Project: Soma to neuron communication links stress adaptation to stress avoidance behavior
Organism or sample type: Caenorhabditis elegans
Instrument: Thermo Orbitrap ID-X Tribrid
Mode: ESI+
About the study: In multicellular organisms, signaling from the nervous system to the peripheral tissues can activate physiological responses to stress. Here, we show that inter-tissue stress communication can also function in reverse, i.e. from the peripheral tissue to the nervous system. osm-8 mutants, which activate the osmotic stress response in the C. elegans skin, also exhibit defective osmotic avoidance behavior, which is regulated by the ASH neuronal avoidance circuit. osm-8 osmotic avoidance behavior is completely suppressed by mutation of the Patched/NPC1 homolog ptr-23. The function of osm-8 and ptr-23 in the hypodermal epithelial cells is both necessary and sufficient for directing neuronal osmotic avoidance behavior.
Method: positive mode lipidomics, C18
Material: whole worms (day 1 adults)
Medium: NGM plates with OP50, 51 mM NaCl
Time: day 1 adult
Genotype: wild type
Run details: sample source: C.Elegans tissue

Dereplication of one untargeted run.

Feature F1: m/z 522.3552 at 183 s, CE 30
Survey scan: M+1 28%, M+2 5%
strong (>30%): 184.0730 [C5H15NO4P+] 185.0760 186.0772
medium (5-30%): 61.0009 113.1124 179.0219 261.9479 311.6951 312.7178 490.3461
Annotation?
Ion formula C26H53NO7P+; adduct and structure open. Likely class: Glycerophospholipids.

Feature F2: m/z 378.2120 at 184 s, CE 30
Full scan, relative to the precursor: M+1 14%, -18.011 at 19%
strong (>30%): 57.0335 [C3H5O+] 67.0542 [C5H7+] 71.0492 [C4H7O+] 85.0648 [C5H9O+] 97.0646 [C6H9O+] 99.0438 [C5H7O2+] 101.0598 [C5H9O2+] 121.1013 [C9H13+]
What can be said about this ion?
Best ion formula, uncertain: C17H32NO8+.

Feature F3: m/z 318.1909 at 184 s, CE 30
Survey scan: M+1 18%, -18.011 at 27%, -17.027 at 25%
strong (>30%): 60.9216 73.9224 97.0648 [C6H9O+] 99.0440 [C5H7O2+] 101.0598 [C5H9O2+] 113.0598 [C6H9O2+] 115.0753 [C6H11O2+] 123.0817 157.0859 [C8H13O3+]
Annotation?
Best ion formula, uncertain: C15H28NO6+.

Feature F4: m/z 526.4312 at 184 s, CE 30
strong (>30%): 71.0855 [C5H11+] 89.0595 123.1166 [C9H15+] 133.0858 177.1124
medium (5-30%): 59.0751 83.0004 84.0809 85.1014 [C6H13+] 99.1169 [C7H15+] 102.0910 115.0906 146.0228 202.1078 [C9H16NO4+] 285.1838 312.7151 327.2009 [C14H31O8+]
What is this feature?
Ion formula C27H60NO8+; adduct and structure open.

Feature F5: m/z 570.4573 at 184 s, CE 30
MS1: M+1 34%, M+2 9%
strong (>30%): 89.0595 [C4H9O2+] 133.0856 [C6H13O3+]
medium (5-30%): 71.0854 [C5H11+] 72.9931 85.1010 [C6H13+] 103.0278 119.0632 177.1116 [C8H17O4+] 252.2074
Which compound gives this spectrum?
Likely formula C29H60O9 ([M+NH4]+, ion C29H64NO9+). Likely class: Organooxygen compounds.
Candidates for C29H60O9 [M+NH4]+, with the chance of each: CCCCCCCCCCCC(C)OCCOCCOCCOCCOCCOCCOCCOCCO, p=0.26; CCCCCCCCCCCCCOCCOCCOCCOCCOCCOCCOCCOCCO, p=0.14; CCCCCCCCCCC(CC)OCCOCCOCCOCCOCCOCCOCCOCCO (in silico), p=0.04; CCCCCCC(CCCCCC)OCCOCCOCCOCCOCCOCCOCCOCCO (in silico), p=0.03; not listed, p=0.53

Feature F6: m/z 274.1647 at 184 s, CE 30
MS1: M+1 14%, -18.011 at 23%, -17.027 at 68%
strong (>30%): 93.1067 111.0801 [C7H11O+] 113.0597 [C6H9O2+] 193.1213 [C12H17O2+ (loss of CH7NO3)] 211.1327 [C12H19O3+ (loss of CH5NO2)] 221.1176 [C13H17O3+ (loss of 2 H2O + NH3)] 239.1279 [C13H19O4+ (loss of H2O + NH3)] 257.1403
medium (5-30%): 89.8944
What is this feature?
Likely formula C13H20O5 ([M+NH4]+, ion C13H24NO5+).

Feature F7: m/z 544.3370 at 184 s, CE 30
strong (>30%): 146.9816 [C2H5NaO4P+] 339.2891 [C21H39O3+] 485.2650
medium (5-30%): 86.0966 [C5H12N+] 123.0805 [C8H11O+] 243.8283 544.3394 [precursor]
What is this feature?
Likely formula C26H52NO7P ([M+Na]+, ion C26H52NNaO7P+). Likely class: Glycerophospholipids.

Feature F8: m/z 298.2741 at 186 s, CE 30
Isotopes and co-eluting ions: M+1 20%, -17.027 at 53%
strong (>30%): 62.0600 [C2H8NO+]
medium (5-30%): 204.9582 232.7924 281.2478 [C18H33O2+ (loss of NH3)] 298.2742 [precursor]
Best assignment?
Ion formula C18H36NO2+; adduct and structure open.

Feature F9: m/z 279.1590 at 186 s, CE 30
strong (>30%): 149.0230 [C8H5O3+]
medium (5-30%): 52.0171 123.0795 [C8H11O+] 170.9375 193.0192 211.9071 225.9962 234.9611
Best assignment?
Likely formula C16H22O4 ([M+H]+, ion C16H23O4+). Likely class: Benzene and substituted derivatives.
Candidates for C16H22O4 [M+H]+, with the chance of each: Dibutyl phthalate, CCCCOC(=O)c1ccccc1C(=O)OCCCC, p=0.29; Octyl hydrogen phthalate, CCCCCCCCOC(=O)c1ccccc1C(=O)O, p=0.05; Diisobutyl phthalate, CC(C)COC(=O)c1ccccc1C(=O)OCC(C)C, p=0.04; not listed, p=0.62

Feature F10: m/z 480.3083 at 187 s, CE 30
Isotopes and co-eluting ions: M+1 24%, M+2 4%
strong (>30%): 339.2890 [C21H39O3+]
medium (5-30%): 340.2923
weak (<5%): 69.0699 95.0852 97.1008
What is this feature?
Lipid: LPE 18:1 (C23H46NO7P, [M+H]+).

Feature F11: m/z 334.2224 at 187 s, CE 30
strong (>30%): 97.0648 [C6H9O+] 99.0440 [C5H7O2+] 101.0595 [C5H9O2+] 113.0593 [C6H9O2+] 115.0754 [C6H11O2+] 131.0707 [C6H11O3+]
medium (5-30%): 55.0546 [C4H7+] 57.0333 [C3H5O+] 215.9442 281.0325
Annotation?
Ion formula C16H32NO6+; adduct and structure open.

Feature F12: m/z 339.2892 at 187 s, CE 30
strong (>30%): 95.0852 [C7H11+] 109.1010 [C8H13+] 339.2890 [precursor]
medium (5-30%): 57.0334 [C3H5O+] 69.0696 [C5H9+] 81.0697 [C6H9+] 83.0855 [C6H11+] 97.1012 [C7H13+] 111.1176 [C8H15+] 121.1017 [C9H13+] 123.0810 [C8H11O+] 153.1266 [C10H17O+] 188.0504
Best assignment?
Ion formula C21H39O3+; adduct and structure open.

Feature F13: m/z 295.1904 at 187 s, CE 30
strong (>30%): 123.0806 [C8H11O+] 137.0952 [C9H13O+] 149.1330 [C11H17+]
Best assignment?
Ion formula C17H27O4+; adduct and structure open.

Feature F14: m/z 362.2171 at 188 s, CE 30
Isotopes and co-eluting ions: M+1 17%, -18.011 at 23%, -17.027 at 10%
strong (>30%): 95.0855 [C7H11+] 97.0647 [C6H9O+] 99.0440 [C5H7O2+] 101.0592 [C5H9O2+] 121.1008 [C9H13+] 213.7855 309.8143
Best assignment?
Best ion formula, uncertain: C17H32NO7+.

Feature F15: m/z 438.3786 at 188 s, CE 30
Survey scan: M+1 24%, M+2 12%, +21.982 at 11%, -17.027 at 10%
strong (>30%): 57.0699 [C4H9+] 71.0856 [C5H11+] 89.0593 133.0858 239.1496
medium (5-30%): 63.9513 85.1013 [C6H13+] 108.9341 121.0999 139.1465 177.1129 337.3263 421.3533
What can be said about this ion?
Likely formula C23H48O6 ([M+NH4]+, ion C23H52NO6+). Likely class: Organooxygen compounds.
Candidates for C23H48O6 [M+NH4]+, with the chance of each: 2-[2-[2-[2-(2-tridecoxyethoxy)ethoxy]ethoxy]ethoxy]ethanol, CCCCCCCCCCCCCOCCOCCOCCOCCOCCO, p=0.30; not listed, p=0.70

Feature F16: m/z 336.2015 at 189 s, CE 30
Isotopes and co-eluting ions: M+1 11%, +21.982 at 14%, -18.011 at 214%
strong (>30%): 97.0648 [C6H9O+] 101.0596 [C5H9O2+] 115.0754 [C6H11O2+] 123.0803 [C8H11O+] 169.0857 [C9H13O3+] 184.9661
Annotation?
Best ion formula, uncertain: C15H30NO7+.

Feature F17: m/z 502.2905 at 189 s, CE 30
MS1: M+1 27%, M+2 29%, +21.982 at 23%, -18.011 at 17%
strong (>30%): 120.9658 164.0077 [C2H8NNaO4P+] 339.2879 [C21H39O3+] 459.2477 [C21H41NaO7P+ (loss of C2H5N)]
medium (5-30%): 88.1119 [C5H14N+] 102.0418 502.2952 [precursor]
Identity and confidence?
Likely formula C23H46NO7P ([M+Na]+, ion C23H46NNaO7P+).

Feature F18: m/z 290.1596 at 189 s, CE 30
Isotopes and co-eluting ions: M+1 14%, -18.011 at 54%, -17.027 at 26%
strong (>30%): 127.0756 [C7H11O2+] 169.0853 [C9H13O3+]
medium (5-30%): 144.8193 227.1262
Identity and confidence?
Ion formula C13H24NO6+; adduct and structure open.
Candidates, with the chance of each: diethyl 2-[(2S)-4-methyl-1-nitropentan-2-yl]propanedioate, CCOC(=O)C(C(=O)OCC)C(CC(C)C)C[N+](=O)[O-] as [M+H]+, p=0.26; 5-methoxycarbonyl-7-(2-methylprop-2-enoyloxy)heptanoic acid, C=C(C)C(=O)OCCC(CCCC(=O)O)C(=O)OC as [M+NH4]+, p=0.03; not listed, p=0.71

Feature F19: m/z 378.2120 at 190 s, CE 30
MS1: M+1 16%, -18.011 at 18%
strong (>30%): 57.0334 [C3H5O+] 59.0490 [C3H7O+] 71.0490 [C4H7O+] 85.0645 [C5H9O+] 97.0644 [C6H9O+] 99.0437 [C5H7O2+] 101.0594 [C5H9O2+] 111.0801 [C7H11O+] 113.0594 [C6H9O2+] 115.0751 [C6H11O2+] 123.0802 [C8H11O+]
medium (5-30%): 55.0541 [C4H7+] 57.0698 [C4H9+] 74.0963 89.0595 [C4H9O2+] 95.0852 [C7H11+] 123.1163 [C9H15+] 141.0911 [C8H13O2+]
Which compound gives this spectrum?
Ion formula C17H32NO8+; adduct and structure open.

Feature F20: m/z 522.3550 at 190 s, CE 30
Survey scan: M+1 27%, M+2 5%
strong (>30%): 104.1067 [C5H14NO+] 184.0732 [C5H15NO4P+]
medium (5-30%): 504.3440 [C26H51NO6P+ (loss of H2O)] 522.3546 [precursor]
weak (<5%): 86.0962 [C5H12N+]
Best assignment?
lysophosphatidylcholine; LPC 18:1; C26H52NO7P; [M+H]+.

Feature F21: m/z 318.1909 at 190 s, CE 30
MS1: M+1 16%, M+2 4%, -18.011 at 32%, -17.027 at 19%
strong (>30%): 95.0852 [C7H11+] 97.0646 [C6H9O+] 99.0438 [C5H7O2+] 101.0592 [C5H9O2+] 113.0591 [C6H9O2+] 115.0756 [C6H11O2+] 123.0794 [C8H11O+] 157.0860 [C8H13O3+] 308.2708
medium (5-30%): 138.0752
Identity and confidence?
Best ion formula, uncertain: C15H28NO6+.

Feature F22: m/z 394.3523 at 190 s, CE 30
strong (>30%): 57.0698 [C4H9+] 71.0856 [C5H11+] 88.1123 89.0597 123.1161 [C9H15+] 133.0859 195.1230 [C8H19O5+] 310.7856 377.3245 [C21H45O5+ (loss of NH3)]
medium (5-30%): 53.9049 140.8527 369.0044
Identity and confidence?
Ion formula C21H48NO5+; adduct and structure open. Likely class: Organooxygen compounds.

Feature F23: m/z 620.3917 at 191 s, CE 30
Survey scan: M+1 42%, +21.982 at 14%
strong (>30%): 184.0731 [C5H15NO4P+]
Which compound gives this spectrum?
Ion formula C31H59NO9P+; adduct and structure open. Likely class: Glycerophospholipids.

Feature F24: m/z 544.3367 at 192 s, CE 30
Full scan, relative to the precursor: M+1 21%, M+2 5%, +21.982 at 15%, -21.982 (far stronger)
strong (>30%): 104.1067 [C5H14NO+] 485.2637 [C23H43NaO7P+ (loss of C3H9N)]
medium (5-30%): 86.0961 [C5H12N+] 146.9817 [C2H5NaO4P+] 339.2899 486.2680 544.3406 [precursor]
What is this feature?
C26H52NO7P, seen as [M+Na]+: LPC 18:1.

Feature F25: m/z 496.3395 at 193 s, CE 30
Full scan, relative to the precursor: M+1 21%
strong (>30%): 104.1066 [C5H14NO+] 184.0731 [C5H15NO4P+]
medium (5-30%): 59.0604 88.1120 [C5H14N+] 89.0598 133.0862 283.1757 478.3299 482.6837 496.3418 [precursor]
weak (<5%): 86.0966 [C5H12N+] 217.1421 [C11H21O4+]
Annotation?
[M+H]+ of LPC 16:0, C24H50NO7P (rule-based lipid annotation).

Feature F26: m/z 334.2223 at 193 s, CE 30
strong (>30%): 97.0646 [C6H9O+] 101.0591 [C5H9O2+] 111.0803 [C7H11O+] 113.0597 [C6H9O2+] 115.0750 [C6H11O2+]
medium (5-30%): 69.0695 [C5H9+] 218.0590 260.2363 292.9719
What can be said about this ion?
Ion formula C16H32NO6+; adduct and structure open.

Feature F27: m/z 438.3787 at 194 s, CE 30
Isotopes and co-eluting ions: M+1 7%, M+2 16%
strong (>30%): 71.0855 [C5H11+] 89.0593 133.0855 239.1496
medium (5-30%): 57.0698 [C4H9+] 61.9914 85.1013 [C6H13+] 97.9503 151.0967 [C6H15O4+] 195.1232 [C8H19O5+] 205.1850
Which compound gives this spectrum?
Likely formula C23H48O6 ([M+NH4]+, ion C23H52NO6+). Likely class: Organooxygen compounds.
Candidates for C23H48O6 [M+NH4]+, with the chance of each: 2-[2-[2-[2-(2-tridecoxyethoxy)ethoxy]ethoxy]ethoxy]ethanol, CCCCCCCCCCCCCOCCOCCOCCOCCOCCO, p=0.30; not listed, p=0.70

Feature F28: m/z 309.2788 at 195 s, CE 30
strong (>30%): 109.1009 [C8H13+] 115.8744 121.1010 [C9H13+] 123.0798 [C8H11O+] 189.1270
What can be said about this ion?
Ion formula C20H37O2+; adduct and structure open.

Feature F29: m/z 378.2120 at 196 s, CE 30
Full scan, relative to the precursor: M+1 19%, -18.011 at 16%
strong (>30%): 57.0333 [C3H5O+] 57.0700 [C4H9+] 85.0650 [C5H9O+] 89.0594 [C4H9O2+] 97.0647 [C6H9O+] 99.0437 [C5H7O2+] 101.0593 [C5H9O2+] 113.0593 [C6H9O2+] 115.0760 [C6H11O2+] 142.1003
Which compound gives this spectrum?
Ion formula C17H32NO8+; adduct and structure open.
